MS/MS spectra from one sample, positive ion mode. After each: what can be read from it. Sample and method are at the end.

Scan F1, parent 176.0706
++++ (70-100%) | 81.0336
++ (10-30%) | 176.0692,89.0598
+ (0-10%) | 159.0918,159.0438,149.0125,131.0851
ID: The ion is C10H10NO2+. Retention 0.6 min.
Annotated peaks: m/z 176.0692 C10H10NO2+ (precursor) | m/z 159.0438 C10H7O2+ (NH3 lost) | m/z 81.0336 C5H5O+ (C5H5NO lost)

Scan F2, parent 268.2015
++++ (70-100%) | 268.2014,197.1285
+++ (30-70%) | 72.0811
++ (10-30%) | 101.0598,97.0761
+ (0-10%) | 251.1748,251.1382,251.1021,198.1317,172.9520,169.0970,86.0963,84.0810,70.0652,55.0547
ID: Ion formula probably C14H26N3O2+. Retention 0.4 min.
Annotated peaks: m/z 268.2014 C14H26N3O2+ (precursor) | m/z 251.1748 C14H23N2O2+ (NH3 lost) | m/z 197.1285 C10H17N2O2+ (C4H9N lost) | m/z 169.0970 C8H13N2O2+ (C6H13N lost) | m/z 101.0598 C5H9O2+ | m/z 97.0761 C5H9N2+ | m/z 86.0963 C5H12N+ | m/z 84.0810 C5H10N+ | m/z 72.0811 C4H10N+ | m/z 70.0652 C4H8N+ | m/z 55.0547 C4H7+

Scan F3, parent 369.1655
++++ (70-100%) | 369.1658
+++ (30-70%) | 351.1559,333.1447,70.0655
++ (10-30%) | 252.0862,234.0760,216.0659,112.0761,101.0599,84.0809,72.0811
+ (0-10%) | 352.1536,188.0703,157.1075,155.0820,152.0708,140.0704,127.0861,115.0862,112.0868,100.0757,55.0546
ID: Ion formula probably C17H25N2O7+. Retention 0.4 min.
Annotated peaks: m/z 369.1658 C17H25N2O7+ (precursor) | m/z 351.1559 C17H23N2O6+ (H2O lost) | m/z 333.1447 C17H21N2O5+ (2 H2O lost) | m/z 252.0862 C12H14NO5+ | m/z 234.0760 C12H12NO4+ | m/z 188.0703 C11H10NO2+ | m/z 155.0820 C7H11N2O2+ | m/z 152.0708 C8H10NO2+ | m/z 140.0704 C7H10NO2+ | m/z 127.0861 C6H11N2O+ | m/z 115.0862 C5H11N2O+ | m/z 112.0761 C6H10NO+ | m/z 101.0599 C5H9O2+ | m/z 100.0757 C5H10NO+ | m/z 84.0809 C5H10N+ | m/z 72.0811 C4H10N+ | m/z 70.0655 C4H8N+ | m/z 55.0546 C4H7+

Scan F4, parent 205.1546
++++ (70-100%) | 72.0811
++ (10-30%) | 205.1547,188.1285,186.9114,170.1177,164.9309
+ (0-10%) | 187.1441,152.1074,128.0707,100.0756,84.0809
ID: The ion is C9H21N2O3+. Retention 0.2 min.
Annotated peaks: m/z 205.1547 C9H21N2O3+ (precursor) | m/z 188.1285 C9H18NO3+ (NH3 lost) | m/z 187.1441 C9H19N2O2+ (H2O lost) | m/z 170.1177 C9H16NO2+ (H2O + NH3 lost) | m/z 152.1074 C9H14NO+ (2 H2O + NH3 lost) | m/z 128.0707 C6H10NO2+ (C3H11NO lost) | m/z 100.0756 C5H10NO+ | m/z 84.0809 C5H10N+ | m/z 72.0811 C4H10N+
Chance of each structure for C9H20N2O3 [M+H]+: 0.09 NCCCCNC(=O)CC(O)CCO (in silico) | 0.03 NCCCCNCC1OC(O)CC1O (in silico) | 0.88 other

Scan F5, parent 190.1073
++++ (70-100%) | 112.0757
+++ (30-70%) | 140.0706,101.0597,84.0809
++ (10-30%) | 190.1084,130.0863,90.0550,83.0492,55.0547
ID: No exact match. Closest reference: a known compound, CC(NCCCC(=O)O)C(=O)O ([M+H]+ 176.0917), shifted by +14.0157 (+CH2). Formula C8H15NO4, [M+H]+. Most simply one more CH2 (methylated form or homolog), position undetermined. Treat the relationship as a lead only. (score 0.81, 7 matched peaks). Retention 0.3 min.
Annotated peaks: m/z 190.1084 C8H16NO4+ (precursor) | m/z 140.0706 C7H10NO2+ (CH6O2 lost) | m/z 130.0863 C6H12NO2+ (C2H4O2 lost) | m/z 112.0757 C6H10NO+ (C2H6O3 lost) | m/z 101.0597 C5H9O2+ (C3H7NO2 lost) | m/z 90.0550 C3H8NO2+ | m/z 84.0809 C5H10N+ | m/z 83.0492 C5H7O+

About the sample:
Organism or sample type: Homo sapiens
Mass spectrometer: Q Exactive
Time: 10:00 h
Extract: 80% methanol
Material: saliva
Project: SEED - Saliva Dataset
Accession: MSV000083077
